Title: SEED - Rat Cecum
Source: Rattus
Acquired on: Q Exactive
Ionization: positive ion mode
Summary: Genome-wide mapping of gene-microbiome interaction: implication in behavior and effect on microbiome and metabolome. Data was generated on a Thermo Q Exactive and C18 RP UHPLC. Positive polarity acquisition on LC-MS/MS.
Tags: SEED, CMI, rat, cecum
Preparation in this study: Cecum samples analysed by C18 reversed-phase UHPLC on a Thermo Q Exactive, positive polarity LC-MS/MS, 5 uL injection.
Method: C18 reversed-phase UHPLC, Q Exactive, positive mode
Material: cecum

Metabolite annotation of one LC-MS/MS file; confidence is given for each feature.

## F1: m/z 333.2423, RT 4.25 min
81.070 -> 15 <C6H9+> | 93.070 -> 16 <C7H9+> | 95.086 -> 11 <C7H11+> | 105.070 -> 10 <C8H9+> | 107.086 -> 19 <C8H11+> | 119.086 -> 8 <C9H11+> | 121.101 -> 12 <C9H13+> | 131.086 -> 9 <C10H11+> | 133.101 -> 11 <C10H13+> | 135.117 -> 17 <C10H15+> | 145.101 -> 8 <C11H13+> | 147.117 -> 13 <C11H15+> | 149.133 -> 17 <C11H17+> | 159.117 -> 11 <C12H15+> | 161.133 -> 15 <C12H17+> | 171.117 -> 5 <C13H15+> | 185.132 -> 5 <C14H17+> | 187.148 -> 5 <C14H19+> | 279.210 -> 5 | 297.221 -> 12 <C21H29O+ (loss of 2 H2O)> | 315.233 -> 8 <C21H31O2+ (loss of H2O)> | 333.242 -> 100 <precursor>
Result: C21H33O3+; most likely C21H32O3 as [M+H]+. No structure assigned. Class: Steroids and steroid derivatives.
Possible structures for C21H32O3 [M+H]+ (probability): CC12CCC3C(CCC4CC(O)CCC43C)C1CC=C2C(=O)CO (in silico) 10%; Alfaxalone, CC(=O)C1CCC2C3CCC4CC(O)CCC4(C)C3C(=O)CC12C 7%; CC(=O)C1=CC(O)C2C3CCC4CC(O)CCC4(C)C3CCC12C 6%; CC(=O)C1CC2C3CCC4CC(O)CCC4(C)C3CCC2(C)C1=O 4%; CC(=O)C12OC1CC1C3CCC4CC(O)CCC4(C)C3CCC12C 3%; not listed 70%

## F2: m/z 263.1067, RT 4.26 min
91.054 -> 3 <C7H7+> | 107.049 -> 2 | 119.049 -> 6 <C8H7O+> | 131.049 -> 3 <C9H7O+> | 135.044 -> 8 <C8H7O2+> | 151.076 -> 1 | 169.065 -> 4 <C12H9O+ (loss of C6H6O)> | 207.080 -> 4 <C15H11O+ (loss of C3H4O)> | 216.147 -> 3 | 217.102 -> 9 <C17H13+ (loss of CH2O2)> | 220.088 -> 3 | 221.096 -> 1 | 231.081 -> 2 <C17H11O+ (loss of CH4O)> | 233.096 -> 5 <C17H13O+ (loss of CH2O)> | 235.112 -> 13 <C17H15O+ (loss of CO)> | 244.142 -> 5 | 245.096 -> 46 <C18H13O+ (loss of H2O)> | 246.100 -> 5 | 248.083 -> 11 <C17H12O2+•> | 249.086 -> 1 | 261.090 -> 3 | 263.107 -> 100 <precursor>
Result: Ion formula C18H15O2+; adduct and structure open.

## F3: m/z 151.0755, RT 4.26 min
55.055 -> 1 <C4H7+ (loss of C5H4O2)> | 67.055 -> 9 <C5H7+ (loss of C4H4O2)> | 69.034 -> 2 <C4H5O+ (loss of C5H6O)> | 79.054 -> 1 <C6H7+ (loss of C3H4O2)> | 81.070 -> 2 <C6H9+ (loss of C3H2O2)> | 83.049 -> 1 <C5H7O+ (loss of C4H4O)> | 91.054 -> 1 | 93.070 -> 3 <C7H9+ (loss of C2H2O2)> | 95.049 -> 2 <C6H7O+ (loss of C3H4O)> | 95.086 -> 25 <C7H11+ (loss of C2O2)> | 96.089 -> 1 | 105.070 -> 4 <C8H9+ (loss of CH2O2)> | 108.057 -> 2 | 123.080 -> 36 <C8H11O+ (loss of CO)> | 124.084 -> 2 | 151.075 -> 100 <precursor>
Result: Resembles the [M+H]+ spectrum of 4-Methylcatechol (Cc1ccc(O)c(O)c1, m/z 125.0597); the precursor differs by +C2H2. That gives C9H10O2 ([M+H]+). Likely change: C2H2 more (two carbons and a double bond). The link is tentative.

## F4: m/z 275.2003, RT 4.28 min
67.055 -> 8 <C5H7+> | 79.054 -> 10 <C6H7+> | 81.070 -> 13 <C6H9+> | 91.054 -> 20 <C7H7+> | 93.070 -> 14 <C7H9+> | 95.086 -> 12 <C7H11+> | 105.070 -> 17 <C8H9+> | 107.086 -> 7 <C8H11+> | 119.086 -> 20 <C9H11+> | 121.101 -> 11 <C9H13+> | 131.086 -> 11 <C10H11+> | 133.101 -> 26 <C10H13+> | 135.080 -> 10 <C9H11O+> | 145.101 -> 13 <C11H13+> | 147.117 -> 20 <C11H15+> | 149.096 -> 9 <C10H13O+> | 159.117 -> 9 <C12H15+> | 161.133 -> 7 <C12H17+> | 173.133 -> 7 <C13H17+> | 177.127 -> 6 <C12H17O+ (loss of C6H10O)> | 257.189 -> 11 <C18H25O+ (loss of H2O)> | 275.200 -> 100 <precursor>
Result: Ion formula C18H27O2+; adduct and structure open. Class: Fatty Acyls.

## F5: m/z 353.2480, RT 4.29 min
81.070 -> 8 <C6H9+> | 93.070 -> 5 <C7H9+> | 95.086 -> 9 <C7H11+> | 107.086 -> 7 <C8H11+> | 119.086 -> 5 <C9H11+> | 143.086 -> 5 <C11H11+> | 145.101 -> 7 <C11H13+> | 157.101 -> 15 <C12H13+> | 159.117 -> 12 <C12H15+> | 169.101 -> 6 <C13H13+> | 171.117 -> 6 <C13H15+> | 183.117 -> 5 <C14H15+> | 185.132 -> 6 <C14H17+> | 197.133 -> 8 <C15H17+> | 199.148 -> 5 <C15H19+> | 211.148 -> 13 <C16H19+> | 225.164 -> 9 <C17H21+> | 259.169 -> 7 <C17H23O2+ (loss of C7H10)> | 299.201 -> 6 <C20H27O2+ (loss of C4H6)> | 317.227 -> 8 <C24H29+ (loss of 2 H2O)> | 335.237 -> 22 <C24H31O+ (loss of H2O)> | 353.249 -> 100 <precursor>
Result: Ion formula C24H33O2+; adduct and structure open. Class: Steroids and steroid derivatives.

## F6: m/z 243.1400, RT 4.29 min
79.055 -> 3 <C6H7+> | 105.070 -> 4 <C8H9+> | 107.049 -> 5 <C7H7O+> | 116.071 -> 4 | 123.044 -> 25 <C7H7O2+> | 133.065 -> 28 <C9H9O+> | 133.101 -> 3 <C10H13+> | 135.081 -> 4 <C9H11O+> | 159.081 -> 10 <C11H11O+ (loss of C5H8O)> | 163.075 -> 12 <C10H11O2+ (loss of C6H8)> | 173.097 -> 11 <C12H13O+ (loss of C4H6O)> | 173.133 -> 3 <C13H17+ (loss of C3H2O2)> | 183.117 -> 13 <C14H15+ (loss of C2H4O2)> | 186.104 -> 4 | 187.111 -> 8 <C13H15O+ (loss of C3H4O)> | 197.133 -> 9 <C15H17+ (loss of CH2O2)> | 199.112 -> 41 <C14H15O+ (loss of C2H4O)> | 201.128 -> 12 <C14H17O+ (loss of C2H2O)> | 215.143 -> 36 <C15H19O+ (loss of CO)> | 216.146 -> 3 | 225.128 -> 14 <C16H17O+ (loss of H2O)> | 243.138 -> 100 <precursor>
Result: Ion formula C16H19O2+; adduct and structure open.

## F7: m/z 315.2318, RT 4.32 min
93.070 -> 7 <C7H9+> | 95.086 -> 7 <C7H11+> | 107.086 -> 6 <C8H11+> | 119.086 -> 5 <C9H11+> | 121.102 -> 4 <C9H13+> | 133.101 -> 5 <C10H13+> | 135.117 -> 7 <C10H15+> | 144.188 -> 4 | 145.101 -> 14 <C11H13+> | 147.117 -> 7 <C11H15+> | 149.132 -> 5 <C11H17+> | 159.117 -> 12 <C12H15+> | 173.133 -> 6 <C13H17+> | 197.133 -> 4 <C15H17+> | 197.840 -> 3 | 222.986 -> 4 | 227.120 -> 5 | 233.824 -> 4 | 255.212 -> 6 | 279.210 -> 6 <C21H27+ (loss of 2 H2O)> | 297.221 -> 34 <C21H29O+ (loss of H2O)> | 315.232 -> 100 <precursor>
Result: Ion formula C21H31O2+; adduct and structure open.

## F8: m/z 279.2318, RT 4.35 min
67.055 -> 47 <C5H7+> | 69.070 -> 18 <C5H9+> | 79.054 -> 12 <C6H7+> | 81.070 -> 75 <C6H9+> | 83.086 -> 14 <C6H11+> | 93.070 -> 24 <C7H9+> | 95.086 -> 82 <C7H11+> | 107.086 -> 20 <C8H11+> | 109.101 -> 53 <C8H13+> | 121.101 -> 26 <C9H13+> | 123.117 -> 30 <C9H15+> | 133.101 -> 12 <C10H13+> | 135.117 -> 23 <C10H15+> | 137.132 -> 14 <C10H17+> | 145.101 -> 9 <C11H13+> | 147.116 -> 13 <C11H15+> | 149.133 -> 10 <C11H17+> | 161.133 -> 12 <C12H17+> | 173.133 -> 9 | 243.211 -> 14 <C18H27+ (loss of 2 H2O)> | 261.222 -> 32 <C18H29O+ (loss of H2O)> | 279.233 -> 100 <precursor>
Result: Ion formula C18H31O2+; adduct and structure open. Class: Fatty Acyls.

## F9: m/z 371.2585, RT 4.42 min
81.070 -> 10 <C6H9+> | 95.086 -> 14 <C7H11+> | 107.086 -> 7 <C8H11+> | 119.086 -> 11 <C9H11+> | 131.086 -> 7 <C10H11+> | 143.086 -> 6 <C11H11+> | 145.102 -> 13 <C11H13+> | 147.117 -> 7 <C11H15+> | 157.102 -> 17 <C12H13+> | 159.117 -> 17 <C12H15+> | 173.133 -> 6 <C13H17+> | 175.111 -> 6 <C12H15O+> | 177.128 -> 5 <C12H17O+> | 197.133 -> 12 <C15H17+> | 211.148 -> 16 <C16H19+> | 229.160 -> 5 | 253.196 -> 5 <C19H25+> | 317.224 -> 6 | 335.236 -> 18 | 353.248 -> 63 <C24H33O2+ (loss of H2O)> | 354.251 -> 7 | 371.259 -> 100 <precursor>
Result: Ion formula C24H35O3+; adduct and structure open. Class: Steroids and steroid derivatives.

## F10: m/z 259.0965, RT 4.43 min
91.054 -> 1 | 93.070 -> 4 | 119.049 -> 4 <C8H7O+> | 121.065 -> 57 <C8H9O+> | 122.068 -> 2 | 137.060 -> 14 <C8H9O2+> | 147.044 -> 2 | 149.060 -> 100 <C9H9O2+> | 150.063 -> 6 | 165.055 -> 20 <C9H9O3+ (loss of C6H6O)> | 213.091 -> 8 <C14H13O2+ (loss of CH2O2)> | 241.086 -> 7 <C15H13O3+ (loss of H2O)> | 259.095 -> 7 <precursor>
Result: Ion formula C15H15O4+; adduct and structure open. Class: Stilbenes.

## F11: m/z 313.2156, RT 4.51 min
81.070 -> 14 <C6H9+> | 85.065 -> 9 <C5H9O+> | 95.086 -> 15 <C7H11+> | 105.070 -> 8 <C8H9+> | 109.101 -> 9 <C8H13+> | 119.086 -> 71 <C9H11+> | 131.085 -> 11 <C10H11+> | 133.101 -> 66 <C10H13+> | 145.101 -> 31 <C11H13+> | 157.101 -> 43 <C12H13+> | 159.117 -> 37 <C12H15+> | 171.117 -> 85 <C13H15+> | 172.120 -> 8 | 173.133 -> 18 <C13H17+> | 183.116 -> 10 <C14H15+> | 185.133 -> 27 <C14H17+> | 187.148 -> 8 <C14H19+> | 199.148 -> 22 <C15H19+> | 213.164 -> 12 <C16H21+> | 277.193 -> 9 | 295.205 -> 10 <C21H27O+ (loss of H2O)> | 313.216 -> 100 <precursor>
Result: Ion formula probably C21H29O2+.

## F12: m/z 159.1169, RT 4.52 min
67.055 -> 2 <C5H7+ (loss of C7H8)> | 79.054 -> 1 <C6H7+ (loss of C6H8)> | 81.070 -> 1 <C6H9+ (loss of C6H6)> | 91.054 -> 2 <C7H7+ (loss of C5H8)> | 105.070 -> 6 <C8H9+ (loss of C4H6)> | 115.054 -> 1 <C9H7+ (loss of C3H8)> | 117.070 -> 11 <C9H9+ (loss of C3H6)> | 117.960 -> 2 | 119.086 -> 3 <C9H11+ (loss of C3H4)> | 128.062 -> 1 | 129.070 -> 2 <C10H9+ (loss of C2H6)> | 130.078 -> 2 | 131.086 -> 16 <C10H11+ (loss of C2H4)> | 132.089 -> 1 | 144.093 -> 11 <C11H12+•> | 157.101 -> 2 | 159.117 -> 100 <precursor>
Result: Ion formula C12H15+; adduct and structure open.

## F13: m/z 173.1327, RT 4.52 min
67.055 -> 1 <C5H7+> | 79.055 -> 1 | 81.070 -> 3 <C6H9+ (loss of C7H8)> | 91.054 -> 2 <C7H7+ (loss of C6H10)> | 93.070 -> 2 <C7H9+ (loss of C6H8)> | 105.070 -> 3 <C8H9+ (loss of C5H8)> | 114.081 -> 1 | 117.070 -> 8 <C9H9+ (loss of C4H8)> | 119.086 -> 4 <C9H11+ (loss of C4H6)> | 129.070 -> 1 | 131.086 -> 24 <C10H11+ (loss of C3H6)> | 132.089 -> 1 | 143.085 -> 3 <C11H11+ (loss of C2H6)> | 144.093 -> 2 | 145.101 -> 19 <C11H13+ (loss of C2H4)> | 146.104 -> 1 | 149.940 -> 1 | 155.085 -> 1 | 158.109 -> 11 <C12H14+•> | 159.112 -> 1 | 173.133 -> 100 <precursor>
Result: Ion formula C13H17+; adduct and structure open. May be an in-source fragment.

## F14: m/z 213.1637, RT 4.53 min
64.951 -> 1 | 69.070 -> 4 <C5H9+> | 81.070 -> 3 <C6H9+> | 87.023 -> 1 | 105.070 -> 3 <C8H9+> | 107.085 -> 2 <C8H11+> | 117.070 -> 10 <C9H9+ (loss of C7H12)> | 119.085 -> 4 <C9H11+ (loss of C7H10)> | 129.070 -> 2 <C10H9+ (loss of C6H12)> | 131.085 -> 11 <C10H11+ (loss of C6H10)> | 143.085 -> 11 <C11H11+ (loss of C5H10)> | 145.100 -> 4 <C11H13+ (loss of C5H8)> | 156.091 -> 2 | 157.101 -> 25 <C12H13+ (loss of C4H8)> | 171.117 -> 16 <C13H15+ (loss of C3H6)> | 172.119 -> 2 | 178.094 -> 2 | 180.094 -> 2 | 185.133 -> 7 <C14H17+ (loss of C2H4)> | 195.117 -> 3 | 213.164 -> 100 <precursor>
Result: Ion formula C16H21+; adduct and structure open. May be an in-source fragment.

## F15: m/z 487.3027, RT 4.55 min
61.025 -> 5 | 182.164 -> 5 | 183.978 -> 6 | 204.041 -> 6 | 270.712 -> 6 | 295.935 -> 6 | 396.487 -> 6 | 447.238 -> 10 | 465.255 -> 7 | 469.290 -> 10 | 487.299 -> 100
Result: No annotation.

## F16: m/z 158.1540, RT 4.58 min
57.070 -> 11 <C4H9+> | 70.066 -> 1 | 76.933 -> 1 | 88.076 -> 2 | 97.028 -> 1 | 102.091 -> 44 <C5H12NO+ (loss of C4H8)> | 103.095 -> 1 | 116.107 -> 1 | 117.070 -> 1 | 117.959 -> 3 | 131.086 -> 2 | 135.970 -> 1 | 144.093 -> 1 | 158.154 -> 100 <precursor>
Result: C9H20NO+; most likely C9H19NO as [M+H]+. No structure assigned.

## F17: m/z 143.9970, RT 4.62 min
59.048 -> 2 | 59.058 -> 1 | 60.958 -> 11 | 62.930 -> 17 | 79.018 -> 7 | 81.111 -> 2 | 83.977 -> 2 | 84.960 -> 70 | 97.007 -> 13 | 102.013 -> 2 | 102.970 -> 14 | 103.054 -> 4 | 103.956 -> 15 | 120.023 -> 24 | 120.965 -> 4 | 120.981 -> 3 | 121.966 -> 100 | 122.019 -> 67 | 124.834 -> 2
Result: No confident match or formula.

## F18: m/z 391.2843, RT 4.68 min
81.070 -> 16 <C6H9+> | 95.086 -> 13 <C7H11+> | 105.070 -> 22 <C8H9+> | 107.086 -> 12 <C8H11+> | 119.086 -> 10 <C9H11+> | 121.101 -> 10 <C9H13+> | 131.085 -> 11 <C10H11+> | 133.101 -> 20 <C10H13+> | 135.117 -> 12 <C10H15+> | 145.101 -> 18 <C11H13+> | 147.117 -> 18 <C11H15+> | 159.117 -> 51 <C12H15+> | 161.133 -> 16 <C12H17+> | 173.132 -> 15 <C13H17+> | 199.148 -> 13 <C15H19+> | 213.164 -> 11 <C16H21+> | 319.242 -> 11 <C24H31+ (loss of H8O4)> | 337.252 -> 29 <C24H33O+ (loss of 3 H2O)> | 355.263 -> 100 <C24H35O2+ (loss of 2 H2O)> | 356.267 -> 15 | 373.274 -> 39 <C24H37O3+ (loss of H2O)> | 391.284 -> 10 <precursor>
Result: C24H39O4+; most likely C24H38O4 as [M+H]+. No structure assigned. Class: Steroids and steroid derivatives.
Possible structures for C24H38O4 [M+H]+ (probability): CC(CCC(=O)O)C1CCC2C3CC(=O)C4CC(O)CCC4(C)C3CCC12C 9%; 3beta,7beta-Dihydroxychol-5-en-24-oic Acid, CC(CCC(=O)O)C1CCC2C3C(O)C=C4CC(O)CCC4(C)C3CCC12C 5%; not listed 86%

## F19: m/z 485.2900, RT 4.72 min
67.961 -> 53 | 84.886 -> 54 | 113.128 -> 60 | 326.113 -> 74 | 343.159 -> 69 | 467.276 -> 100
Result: Unknown.

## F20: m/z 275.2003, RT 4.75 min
56.956 -> 5 | 67.055 -> 4 <C5H7+> | 68.942 -> 5 | 79.054 -> 9 <C6H7+> | 81.070 -> 11 <C6H9+> | 91.054 -> 25 <C7H7+> | 93.070 -> 11 <C7H9+> | 95.085 -> 10 <C7H11+> | 105.070 -> 12 <C8H9+> | 107.049 -> 6 <C7H7O+> | 117.070 -> 7 <C9H9+> | 119.085 -> 34 <C9H11+> | 121.101 -> 7 <C9H13+> | 131.086 -> 7 <C10H11+> | 133.101 -> 24 <C10H13+> | 145.101 -> 11 <C11H13+> | 147.117 -> 11 <C11H15+> | 163.113 -> 7 <C11H15O+> | 246.021 -> 6 | 261.045 -> 7 | 275.200 -> 100 <precursor>
Result: Ion formula C18H27O2+; adduct and structure open. Class: Fatty Acyls.

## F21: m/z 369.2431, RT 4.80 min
81.070 -> 5 <C6H9+> | 83.049 -> 5 <C5H7O+> | 95.086 -> 9 <C7H11+> | 135.117 -> 5 <C10H15+> | 159.117 -> 5 <C12H15+> | 173.097 -> 19 <C12H13O+> | 175.112 -> 7 <C12H15O+> | 201.127 -> 6 <C14H17O+> | 227.143 -> 8 <C16H19O+> | 351.232 -> 8 <C24H31O2+ (loss of H2O)> | 369.243 -> 100 <precursor>
Result: Ion formula C24H33O3+; adduct and structure open. Class: Steroids and steroid derivatives.

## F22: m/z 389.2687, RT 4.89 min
81.070 -> 22 <C6H9+> | 93.070 -> 13 <C7H9+> | 95.086 -> 28 <C7H11+> | 107.085 -> 12 <C8H11+> | 121.101 -> 15 <C9H13+> | 131.086 -> 11 <C10H11+> | 133.101 -> 18 <C10H13+> | 135.117 -> 21 <C10H15+> | 145.101 -> 18 <C11H13+> | 147.117 -> 18 <C11H15+> | 157.101 -> 22 <C12H13+> | 159.117 -> 27 <C12H15+> | 163.112 -> 11 <C11H15O+> | 171.117 -> 14 <C13H15+> | 173.133 -> 14 <C13H17+> | 175.112 -> 31 <C12H15O+> | 177.127 -> 22 <C12H17O+> | 195.138 -> 14 <C12H19O2+> | 335.237 -> 28 <C24H31O+ (loss of 3 H2O)> | 353.247 -> 59 <C24H33O2+ (loss of 2 H2O)> | 371.258 -> 70 <C24H35O3+ (loss of H2O)> | 389.268 -> 100 <precursor>
Result: Ion formula C24H37O4+; adduct and structure open. Class: Steroids and steroid derivatives.

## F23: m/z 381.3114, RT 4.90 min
69.070 -> 21 <C5H9+> | 72.081 -> 47 <C4H10N+> | 81.070 -> 7 <C6H9+> | 82.073 -> 5 | 107.086 -> 8 <C8H11+> | 145.101 -> 8 <C11H13+> | 163.076 -> 13 <C10H11O2+> | 179.104 -> 6 | 188.770 -> 6 | 282.810 -> 6 | 292.227 -> 26 <C18H30NO2+ (loss of C4H11NO)> | 346.275 -> 44 <C22H36NO2+ (loss of H2O + NH3)> | 363.301 -> 100 <C22H39N2O2+ (loss of H2O)> | 364.303 -> 7 | 381.313 -> 43 <precursor>
Result: C22H41N2O3+; most likely C22H40N2O3 as [M+H]+. No structure assigned.

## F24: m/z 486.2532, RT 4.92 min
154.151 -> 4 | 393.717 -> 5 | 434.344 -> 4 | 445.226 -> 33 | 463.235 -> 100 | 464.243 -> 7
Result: Not annotated.

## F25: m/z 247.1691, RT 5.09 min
55.055 -> 8 <C4H7+> | 81.070 -> 18 <C6H9+> | 85.065 -> 3 <C5H9O+> | 93.070 -> 9 <C7H9+> | 95.086 -> 21 <C7H11+> | 101.060 -> 12 <C5H9O2+> | 105.070 -> 36 <C8H9+> | 107.086 -> 13 <C8H11+> | 119.086 -> 33 <C9H11+> | 121.101 -> 7 <C9H13+> | 131.085 -> 11 <C10H11+> | 133.101 -> 21 <C10H13+> | 145.101 -> 16 <C11H13+> | 146.109 -> 6 <C11H14+•> | 147.117 -> 35 <C11H15+> | 159.117 -> 12 <C12H15+ (loss of C4H8O2)> | 169.101 -> 12 <C13H13+ (loss of C3H10O2)> | 185.132 -> 7 <C14H17+ (loss of C2H6O2)> | 187.148 -> 39 <C14H19+ (loss of C2H4O2)> | 211.148 -> 25 <C16H19+ (loss of 2 H2O)> | 229.158 -> 13 <C16H21O+ (loss of H2O)> | 247.169 -> 100 <precursor>
Result: Ion formula C16H23O2+; adduct and structure open.
